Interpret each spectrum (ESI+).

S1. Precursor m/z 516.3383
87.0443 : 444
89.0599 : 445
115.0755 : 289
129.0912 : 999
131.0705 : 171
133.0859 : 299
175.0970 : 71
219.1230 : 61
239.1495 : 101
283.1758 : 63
Likely formula C23H46O11 ([M+NH4]+, ion C23H50NO11+). RT 6.8 min.
Assigned peaks: 283.1758 C12H27O7+ | 239.1495 C10H23O6+ | 219.1230 C10H19O5+ | 175.0970 C8H15O4+ | 131.0705 C6H11O3+ | 129.0912 C7H13O2+ | 115.0755 C6H11O2+ | 89.0599 C4H9O2+ | 87.0443 C4H7O2+

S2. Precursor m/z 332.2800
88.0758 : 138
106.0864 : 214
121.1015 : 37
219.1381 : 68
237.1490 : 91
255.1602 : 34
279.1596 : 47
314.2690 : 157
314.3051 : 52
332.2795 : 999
Ion formula probably C18H38NO4+. RT 6.8 min.
Assigned peaks: 332.2795 C18H38NO4+ precursor | 314.2690 C18H36NO3+ (loss of H2O) | 121.1015 C9H13+ | 106.0864 C4H12NO2+ | 88.0758 C4H10NO+

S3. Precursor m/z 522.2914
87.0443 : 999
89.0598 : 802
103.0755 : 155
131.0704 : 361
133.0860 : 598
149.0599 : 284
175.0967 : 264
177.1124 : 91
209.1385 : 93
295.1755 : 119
Ion formula probably C24H44NO11+. RT 6.9 min.
Assigned peaks: 295.1755 C13H27O7+ | 209.1385 C9H21O5+ | 177.1124 C8H17O4+ | 175.0967 C8H15O4+ | 149.0599 C9H9O2+ | 131.0704 C6H11O3+ | 103.0755 C5H11O2+ | 89.0598 C4H9O2+ | 87.0443 C4H7O2+

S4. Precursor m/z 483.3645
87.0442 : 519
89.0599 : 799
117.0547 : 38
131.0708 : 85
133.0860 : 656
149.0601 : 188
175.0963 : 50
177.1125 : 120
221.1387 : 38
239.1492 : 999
The ion is C23H51N2O8+. Another ion of the same compound would help confirm this. RT 6.9 min.
Assigned peaks: 239.1492 C10H23O6+ | 177.1125 C8H17O4+ | 175.0963 C8H15O4+ | 149.0601 C9H9O2+ | 131.0708 C6H11O3+ | 89.0599 C4H9O2+ | 87.0442 C4H7O2+

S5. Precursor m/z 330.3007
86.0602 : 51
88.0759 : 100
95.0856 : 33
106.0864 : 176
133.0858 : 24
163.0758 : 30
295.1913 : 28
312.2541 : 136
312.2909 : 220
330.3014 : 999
The ion is C19H40NO3+. RT 6.9 min.
Assigned peaks: 330.3014 C19H40NO3+ precursor | 312.2909 C19H38NO2+ (loss of H2O) | 95.0856 C7H11+

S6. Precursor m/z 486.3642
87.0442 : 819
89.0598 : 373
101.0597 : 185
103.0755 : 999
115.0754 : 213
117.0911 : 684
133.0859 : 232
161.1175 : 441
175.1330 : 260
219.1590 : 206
Likely formula C23H48O9 ([M+NH4]+, ion C23H52NO9+). RT 6.9 min.
Assigned peaks: 219.1590 C11H23O4+ | 175.1330 C9H19O3+ | 161.1175 C8H17O3+ | 117.0911 C6H13O2+ | 115.0754 C6H11O2+ | 103.0755 C5H11O2+ | 101.0597 C5H9O2+ | 89.0598 C4H9O2+ | 87.0442 C4H7O2+

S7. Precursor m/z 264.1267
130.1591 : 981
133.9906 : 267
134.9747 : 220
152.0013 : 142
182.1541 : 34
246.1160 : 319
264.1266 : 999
Ion formula probably C11H22NO4S+. RT 6.9 min.
Assigned peaks: 264.1266 C11H22NO4S+ precursor | 246.1160 C11H20NO3S+ (loss of H2O) | 152.0013 C3H6NO4S+ | 134.9747 C3H3O4S+ | 133.9906 C3H4NO3S+ | 130.1591 C8H20N+

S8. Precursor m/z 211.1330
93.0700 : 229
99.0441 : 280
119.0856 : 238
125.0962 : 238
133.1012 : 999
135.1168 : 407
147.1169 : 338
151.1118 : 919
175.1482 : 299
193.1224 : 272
Tentative: Jasmonic acid (C12H18O3, [M+H]+), CCC=CCC1C(=O)CCC1CC(=O)O, or a close isomer. (Lipids and lipid-like molecules > Fatty Acyls). RT 7.0 min.
Assigned peaks: 193.1224 C12H17O2+ (loss of H2O) | 151.1118 C10H15O+ (loss of C2H4O2) | 147.1169 C11H15+ (loss of CH2O2 + H2O) | 119.0856 C9H11+ (loss of C3H8O3) | 93.0700 C7H9+

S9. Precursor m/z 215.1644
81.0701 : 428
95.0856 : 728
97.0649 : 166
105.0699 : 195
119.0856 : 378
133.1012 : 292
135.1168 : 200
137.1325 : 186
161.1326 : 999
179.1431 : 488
The ion is C12H23O3+. RT 7.0 min.
Assigned peaks: 179.1431 C12H19O+ (loss of 2 H2O) | 161.1326 C12H17+ (loss of 3 H2O) | 137.1325 C10H17+ (loss of C2H6O3) | 135.1168 C10H15+ (loss of C2H8O3) | 119.0856 C9H11+ (loss of C3H12O3) | 105.0699 C8H9+ | 97.0649 C6H9O+ | 95.0856 C7H11+ | 81.0701 C6H9+

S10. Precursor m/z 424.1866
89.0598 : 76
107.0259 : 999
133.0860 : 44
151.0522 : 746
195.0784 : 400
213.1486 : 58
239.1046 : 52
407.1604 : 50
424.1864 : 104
Unknown. RT 7.1 min.

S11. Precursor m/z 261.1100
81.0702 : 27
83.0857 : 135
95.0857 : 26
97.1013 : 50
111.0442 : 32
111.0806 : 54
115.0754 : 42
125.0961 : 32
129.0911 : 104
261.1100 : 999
Likely formula C13H18O4 ([M+Na]+, ion C13H18NaO4+). Class: Benzene and substituted derivatives. Another ion of the same compound would help confirm this. RT 7.1 min.
Assigned peaks: 261.1100 C13H18NaO4+ precursor | 129.0911 C7H13O2+ | 125.0961 C8H13O+ | 115.0754 C6H11O2+ | 111.0806 C7H11O+ | 111.0442 C6H7O2+ | 97.1013 C7H13+ | 95.0857 C7H11+ | 83.0857 C6H11+ | 81.0702 C6H9+

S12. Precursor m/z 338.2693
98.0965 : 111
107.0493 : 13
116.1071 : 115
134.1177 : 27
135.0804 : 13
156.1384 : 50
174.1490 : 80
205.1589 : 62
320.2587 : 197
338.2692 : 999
Likely formula C20H35NO3 ([M+H]+, ion C20H36NO3+). RT 7.1 min.
Assigned peaks: 338.2692 C20H36NO3+ precursor | 320.2587 C20H34NO2+ (loss of H2O) | 205.1589 C14H21O+ | 174.1490 C9H20NO2+ | 156.1384 C9H18NO+ | 135.0804 C9H11O+ | 134.1177 C6H16NO2+ | 116.1071 C6H14NO+ | 107.0493 C7H7O+ | 98.0965 C6H12N+

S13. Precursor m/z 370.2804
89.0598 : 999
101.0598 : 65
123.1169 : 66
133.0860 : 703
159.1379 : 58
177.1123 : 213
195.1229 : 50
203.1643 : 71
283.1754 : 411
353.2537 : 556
Likely formula C17H36O7 ([M+NH4]+, ion C17H40NO7+). Class: Organooxygen compounds. RT 7.1 min.
Assigned peaks: 353.2537 C17H37O7+ (loss of NH3) | 283.1754 C12H27O7+ (loss of C5H13N) | 203.1643 C11H23O3+ | 195.1229 C8H19O5+ | 177.1123 C8H17O4+ | 159.1379 C9H19O2+ | 123.1169 C9H15+ | 101.0598 C5H9O2+ | 89.0598 C4H9O2+
Chance of each structure for C17H36O7 [M+NH4]+: CCCCOCCCOCCOCCOCCOCCOCCO (in silico), p=9% | CCCCOCC(C)OCCOCCOCCOCCOCCO (in silico), p=7% | not listed, p=84%

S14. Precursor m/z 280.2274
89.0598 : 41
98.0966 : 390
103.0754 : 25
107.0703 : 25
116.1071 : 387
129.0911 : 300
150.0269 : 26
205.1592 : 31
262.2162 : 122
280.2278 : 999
Likely formula C17H29NO2 ([M+H]+, ion C17H30NO2+). Class: Benzene and substituted derivatives. RT 7.1 min.
Assigned peaks: 280.2278 C17H30NO2+ precursor | 262.2162 C17H28NO+ (loss of H2O) | 205.1592 C14H21O+ (loss of C3H9NO) | 129.0911 C7H13O2+ | 116.1071 C6H14NO+ | 103.0754 C5H11O2+ | 98.0966 C6H12N+

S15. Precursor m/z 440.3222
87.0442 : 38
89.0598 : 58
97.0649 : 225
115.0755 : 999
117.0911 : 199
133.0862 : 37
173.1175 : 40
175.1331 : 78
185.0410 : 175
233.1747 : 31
Likely formula C21H42O8 ([M+NH4]+, ion C21H46NO8+). Class: Organooxygen compounds. RT 7.2 min.
Assigned peaks: 175.1331 C9H19O3+ | 117.0911 C6H13O2+ | 115.0755 C6H11O2+ | 97.0649 C6H9O+ | 89.0598 C4H9O2+
Chance of each structure for C21H42O8 [M+NH4]+: CC(O)COC(C)COC(C)COC(C)COC(C)COC(C)COCC1CO1 (in silico), p=13% | not listed, p=87%

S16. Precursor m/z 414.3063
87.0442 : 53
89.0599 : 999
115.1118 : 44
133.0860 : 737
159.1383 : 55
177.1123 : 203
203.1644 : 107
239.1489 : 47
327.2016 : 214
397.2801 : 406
Likely formula C19H40O8 ([M+NH4]+, ion C19H44NO8+). Class: Organooxygen compounds. RT 7.2 min.
Assigned peaks: 397.2801 C19H41O8+ (loss of NH3) | 327.2016 C14H31O8+ (loss of C5H13N) | 239.1489 C10H23O6+ | 203.1644 C11H23O3+ | 177.1123 C8H17O4+ | 159.1383 C9H19O2+ | 115.1118 C7H15O+ | 89.0599 C4H9O2+ | 87.0442 C4H7O2+
Chance of each structure for C19H40O8 [M+NH4]+: CCCCOCC(C)OCCOCCOCCOCCOCCOCCO (in silico), p=9% | CCCCOCCCOCCOCCOCCOCCOCCOCCO (in silico), p=7% | not listed, p=84%

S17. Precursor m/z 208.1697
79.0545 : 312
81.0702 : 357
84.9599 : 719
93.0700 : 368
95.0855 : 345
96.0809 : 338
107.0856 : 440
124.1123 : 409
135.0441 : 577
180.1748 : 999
The ion is C13H22NO+. RT 7.2 min.
Assigned peaks: 180.1748 C12H22N+ (loss of CO) | 124.1123 C8H14N+ (loss of C5H8O) | 107.0856 C8H11+ | 96.0809 C6H10N+ | 95.0855 C7H11+ | 93.0700 C7H9+ | 81.0702 C6H9+ | 79.0545 C6H7+
Chance of each structure for C13H23NO2 [M+H-H2O]+: 12-cyanododecanoic acid, N#CCCCCCCCCCCCC(=O)O, p=22% | not listed, p=78%

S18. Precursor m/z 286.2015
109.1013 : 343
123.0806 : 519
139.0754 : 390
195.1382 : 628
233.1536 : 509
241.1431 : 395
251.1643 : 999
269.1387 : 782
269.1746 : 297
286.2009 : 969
The ion is C15H28NO4+. RT 7.2 min.
Assigned peaks: 286.2009 C15H28NO4+ precursor | 269.1746 C15H25O4+ (loss of NH3) | 251.1643 C15H23O3+ (loss of H2O + NH3) | 241.1431 C13H21O4+ (loss of C2H7N) | 233.1536 C15H21O2+ (loss of 2 H2O + NH3) | 195.1382 C12H19O2+ (loss of C3H9NO2) | 139.0754 C8H11O2+ | 123.0806 C8H11O+ | 109.1013 C8H13+

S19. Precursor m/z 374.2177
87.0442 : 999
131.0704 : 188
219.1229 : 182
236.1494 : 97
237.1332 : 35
The ion is C18H32NO7+. RT 7.2 min.
Assigned peaks: 236.1494 C10H22NO5+ | 219.1229 C10H19O5+ | 131.0704 C6H11O3+ | 87.0442 C4H7O2+

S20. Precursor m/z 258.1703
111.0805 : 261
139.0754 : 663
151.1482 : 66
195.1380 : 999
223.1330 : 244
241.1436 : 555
The ion is C13H24NO4+. RT 7.3 min.
Assigned peaks: 241.1436 C13H21O4+ (loss of NH3) | 223.1330 C13H19O3+ (loss of H2O + NH3) | 195.1380 C12H19O2+ (loss of CH5NO2) | 151.1482 C11H19+ | 139.0754 C8H11O2+ | 111.0805 C7H11O+

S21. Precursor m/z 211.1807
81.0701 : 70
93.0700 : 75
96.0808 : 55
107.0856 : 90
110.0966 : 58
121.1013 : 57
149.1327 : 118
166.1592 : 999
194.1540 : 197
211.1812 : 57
The ion is C12H23N2O+. RT 7.3 min.
Assigned peaks: 211.1812 C12H23N2O+ precursor | 194.1540 C12H20NO+ (loss of NH3) | 166.1592 C11H20N+ (loss of CH3NO) | 149.1327 C11H17+ (loss of CH6N2O) | 121.1013 C9H13+ (loss of C3H10N2O) | 110.0966 C7H12N+ | 107.0856 C8H11+ | 96.0808 C6H10N+ | 93.0700 C7H9+ | 81.0701 C6H9+

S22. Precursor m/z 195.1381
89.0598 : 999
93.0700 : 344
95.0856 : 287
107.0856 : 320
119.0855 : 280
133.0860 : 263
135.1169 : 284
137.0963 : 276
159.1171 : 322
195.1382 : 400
The ion is C12H19O2+. RT 7.3 min.
Assigned peaks: 195.1382 C12H19O2+ precursor | 159.1171 C12H15+ (loss of 2 H2O) | 137.0963 C9H13O+ (loss of C3H6O) | 135.1169 C10H15+ (loss of C2H4O2) | 119.0855 C9H11+ (loss of C3H8O2) | 107.0856 C8H11+ (loss of C4H8O2) | 95.0856 C7H11+ | 93.0700 C7H9+

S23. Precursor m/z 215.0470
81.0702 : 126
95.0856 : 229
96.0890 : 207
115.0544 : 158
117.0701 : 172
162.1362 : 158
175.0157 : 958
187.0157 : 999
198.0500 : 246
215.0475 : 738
Likely formula C9H11O4P ([M+H]+, ion C9H12O4P+). RT 7.3 min.
Assigned peaks: 215.0475 C9H12O4P+ precursor | 187.0157 C7H8O4P+ (loss of C2H4) | 175.0157 C6H8O4P+ (loss of C3H4) | 117.0701 C9H9+ (loss of H3PO4) | 115.0544 C9H7+ (loss of H5O4P) | 95.0856 C7H11+ | 81.0702 C6H9+

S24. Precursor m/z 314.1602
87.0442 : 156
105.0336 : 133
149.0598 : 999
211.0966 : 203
The ion is C15H24NO6+. RT 7.3 min.
Assigned peaks: 211.0966 C11H15O4+ | 149.0598 C9H9O2+ | 105.0336 C7H5O+ | 87.0442 C4H7O2+

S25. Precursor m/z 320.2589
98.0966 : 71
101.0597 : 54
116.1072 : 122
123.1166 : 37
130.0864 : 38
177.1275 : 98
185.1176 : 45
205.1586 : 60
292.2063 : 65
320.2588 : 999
The ion is C20H34NO2+. RT 7.4 min.
Assigned peaks: 320.2588 C20H34NO2+ precursor | 205.1586 C14H21O+ | 177.1275 C12H17O+ | 130.0864 C6H12NO2+ | 123.1166 C9H15+ | 116.1072 C6H14NO+ | 101.0597 C5H9O2+ | 98.0966 C6H12N+

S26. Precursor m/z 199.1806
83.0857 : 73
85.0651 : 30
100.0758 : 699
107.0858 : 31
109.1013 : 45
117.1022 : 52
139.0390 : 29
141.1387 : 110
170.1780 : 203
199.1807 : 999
Likely formula C11H22N2O ([M+H]+, ion C11H23N2O+). RT 7.4 min.
Assigned peaks: 199.1807 C11H23N2O+ precursor | 141.1387 C8H17N2+ (loss of C3H6O) | 117.1022 C5H13N2O+ (loss of C6H10) | 109.1013 C8H13+ (loss of C3H10N2O) | 107.0858 C8H11+ (loss of C3H12N2O) | 100.0758 C5H10NO+ (loss of C6H13N) | 85.0651 C5H9O+ | 83.0857 C6H11+

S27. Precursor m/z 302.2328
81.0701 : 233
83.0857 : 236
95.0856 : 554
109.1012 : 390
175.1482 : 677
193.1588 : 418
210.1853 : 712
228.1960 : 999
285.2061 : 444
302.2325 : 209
The ion is C16H32NO4+. RT 7.5 min.
Assigned peaks: 302.2325 C16H32NO4+ precursor | 285.2061 C16H29O4+ (loss of NH3) | 228.1960 C13H26NO2+ (loss of C3H6O2) | 210.1853 C13H24NO+ (loss of C3H8O3) | 193.1588 C13H21O+ | 175.1482 C13H19+ | 109.1012 C8H13+ | 95.0856 C7H11+ | 83.0857 C6H11+ | 81.0701 C6H9+

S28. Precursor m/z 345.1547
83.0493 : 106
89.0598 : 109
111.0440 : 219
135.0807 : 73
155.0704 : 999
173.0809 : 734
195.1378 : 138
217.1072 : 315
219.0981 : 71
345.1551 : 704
The ion is C16H25O8+. RT 7.5 min.
Assigned peaks: 345.1551 C16H25O8+ precursor | 217.1072 C10H17O5+ | 195.1378 C12H19O2+ | 173.0809 C8H13O4+ | 155.0704 C8H11O3+ | 135.0807 C9H11O+ | 111.0440 C6H7O2+ | 89.0598 C4H9O2+ | 83.0493 C5H7O+

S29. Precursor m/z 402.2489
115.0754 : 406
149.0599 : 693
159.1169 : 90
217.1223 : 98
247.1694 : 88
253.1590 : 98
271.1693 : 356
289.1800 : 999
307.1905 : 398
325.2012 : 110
Likely formula C20H32O7 ([M+NH4]+, ion C20H36NO7+). RT 7.5 min.
Assigned peaks: 325.2012 C18H29O5+ (loss of C2H7NO2) | 307.1905 C18H27O4+ (loss of C2H9NO3) | 289.1800 C18H25O3+ | 271.1693 C18H23O2+ | 253.1590 C18H21O+ | 217.1223 C14H17O2+ | 159.1169 C12H15+ | 149.0599 C9H9O2+ | 115.0754 C6H11O2+

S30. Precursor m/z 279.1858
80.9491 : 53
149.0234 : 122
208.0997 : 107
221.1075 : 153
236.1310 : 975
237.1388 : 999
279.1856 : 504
Likely formula C19H22N2 ([M+H]+, ion C19H23N2+). RT 7.5 min.
Assigned peaks: 279.1856 C19H23N2+ precursor | 237.1388 C16H17N2+ (loss of C3H6) | 236.1310 C16H16N2+• | 221.1075 C15H13N2+ (loss of C4H10) | 208.0997 C14H12N2+•
Chance of each structure for C19H22N2 [M+H]+: CCN(c1ccc(-c2cc3ccccc3[nH]2)cc1)C(C)C (in silico), p=10% | not listed, p=90%

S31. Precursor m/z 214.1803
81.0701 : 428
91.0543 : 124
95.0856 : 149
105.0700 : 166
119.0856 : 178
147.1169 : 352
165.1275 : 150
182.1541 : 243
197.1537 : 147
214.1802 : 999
The ion is C12H24NO2+. RT 7.5 min.
Assigned peaks: 214.1802 C12H24NO2+ precursor | 197.1537 C12H21O2+ (loss of NH3) | 182.1541 C11H20NO+ (loss of CH4O) | 165.1275 C11H17O+ (loss of CH7NO) | 147.1169 C11H15+ (loss of CH9NO2) | 119.0856 C9H11+ (loss of C3H13NO2) | 105.0700 C8H9+ | 95.0856 C7H11+ | 91.0543 C7H7+ | 81.0701 C6H9+

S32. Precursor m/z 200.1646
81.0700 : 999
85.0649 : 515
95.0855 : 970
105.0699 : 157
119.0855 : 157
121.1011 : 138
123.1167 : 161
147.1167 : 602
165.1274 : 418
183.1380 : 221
The ion is C11H22NO2+. RT 7.5 min.
Assigned peaks: 183.1380 C11H19O2+ (loss of NH3) | 165.1274 C11H17O+ (loss of H2O + NH3) | 147.1167 C11H15+ (loss of 2 H2O + NH3) | 123.1167 C9H15+ (loss of C2H7NO2) | 121.1011 C9H13+ (loss of C2H9NO2) | 119.0855 C9H11+ (loss of C2H11NO2) | 105.0699 C8H9+ (loss of C3H13NO2) | 95.0855 C7H11+ | 85.0649 C5H9O+ | 81.0700 C6H9+

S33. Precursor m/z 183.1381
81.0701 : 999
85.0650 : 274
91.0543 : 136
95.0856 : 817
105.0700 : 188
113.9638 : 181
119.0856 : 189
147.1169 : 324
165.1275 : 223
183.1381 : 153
The ion is C11H19O2+. May be an in-source fragment of S32. RT 7.5 min.
Assigned peaks: 183.1381 C11H19O2+ precursor | 165.1275 C11H17O+ (loss of H2O) | 147.1169 C11H15+ (loss of 2 H2O) | 119.0856 C9H11+ (loss of C2H8O2) | 105.0700 C8H9+ (loss of C3H10O2) | 95.0856 C7H11+ (loss of C4H8O2) | 91.0543 C7H7+ (loss of C4H12O2) | 85.0650 C5H9O+ (loss of C6H10O) | 81.0701 C6H9+

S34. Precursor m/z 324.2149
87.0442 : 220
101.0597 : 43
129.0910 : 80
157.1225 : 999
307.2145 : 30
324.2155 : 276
The ion is C16H31NNaO4+. Another ion of the same compound would help confirm this. RT 7.6 min.
Assigned peaks: 324.2155 C16H31NNaO4+ precursor | 157.1225 C9H17O2+ | 129.0910 C7H13O2+ | 101.0597 C5H9O2+ | 87.0442 C4H7O2+

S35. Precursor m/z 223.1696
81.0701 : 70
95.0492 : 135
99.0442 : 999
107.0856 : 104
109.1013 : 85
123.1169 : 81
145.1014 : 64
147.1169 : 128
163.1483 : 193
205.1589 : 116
The ion is C14H23O2+. RT 7.6 min.
Assigned peaks: 205.1589 C14H21O+ (loss of H2O) | 163.1483 C12H19+ (loss of C2H4O2) | 147.1169 C11H15+ (loss of C3H8O2) | 145.1014 C11H13+ (loss of C3H10O2) | 123.1169 C9H15+ | 109.1013 C8H13+ | 107.0856 C8H11+ | 99.0442 C5H7O2+ | 95.0492 C6H7O+ | 81.0701 C6H9+

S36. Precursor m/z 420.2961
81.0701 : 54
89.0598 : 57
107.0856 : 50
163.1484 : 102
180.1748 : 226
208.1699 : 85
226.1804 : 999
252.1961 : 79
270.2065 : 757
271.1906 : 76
Likely formula C21H41NO7 ([M+H]+, ion C21H42NO7+). Class: Fatty Acyls. RT 7.6 min.
Assigned peaks: 271.1906 C15H27O4+ | 270.2065 C15H28NO3+ | 226.1804 C13H24NO2+ | 208.1699 C13H22NO+ | 180.1748 C12H22N+ | 163.1484 C12H19+ | 107.0856 C8H11+ | 89.0598 C4H9O2+ | 81.0701 C6H9+
Chance of each structure for C21H41NO7 [M+H]+: NC(=O)CCCCCCCCCCCC(=O)OCCOCCOCCOCCO (in silico), p=10% | not listed, p=90%

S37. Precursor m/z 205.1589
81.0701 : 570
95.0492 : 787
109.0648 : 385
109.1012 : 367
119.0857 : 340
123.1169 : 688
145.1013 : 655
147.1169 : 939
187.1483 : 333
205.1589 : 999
The ion is C14H21O+. RT 7.6 min.
Assigned peaks: 205.1589 C14H21O+ precursor | 187.1483 C14H19+ (loss of H2O) | 147.1169 C11H15+ (loss of C3H6O) | 145.1013 C11H13+ (loss of C3H8O) | 123.1169 C9H15+ (loss of C5H6O) | 119.0857 C9H11+ (loss of C5H10O) | 109.1012 C8H13+ (loss of C6H8O) | 109.0648 C7H9O+ (loss of C7H12) | 95.0492 C6H7O+ | 81.0701 C6H9+

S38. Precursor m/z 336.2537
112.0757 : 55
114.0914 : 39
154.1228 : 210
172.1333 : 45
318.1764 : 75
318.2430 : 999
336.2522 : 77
Likely formula C20H33NO3 ([M+H]+, ion C20H34NO3+). RT 7.6 min.
Assigned peaks: 336.2522 C20H34NO3+ precursor | 318.2430 C20H32NO2+ (loss of H2O) | 172.1333 C9H18NO2+ | 154.1228 C9H16NO+ | 112.0757 C6H10NO+

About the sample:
Source given for the study: Ocean Environmental Samples
Acquired on: Q Exactive
Method: Q Exactive LC-MS
Study: 220420 PlumesBlooms EnvMetabOrbi
Keywords: Ocean
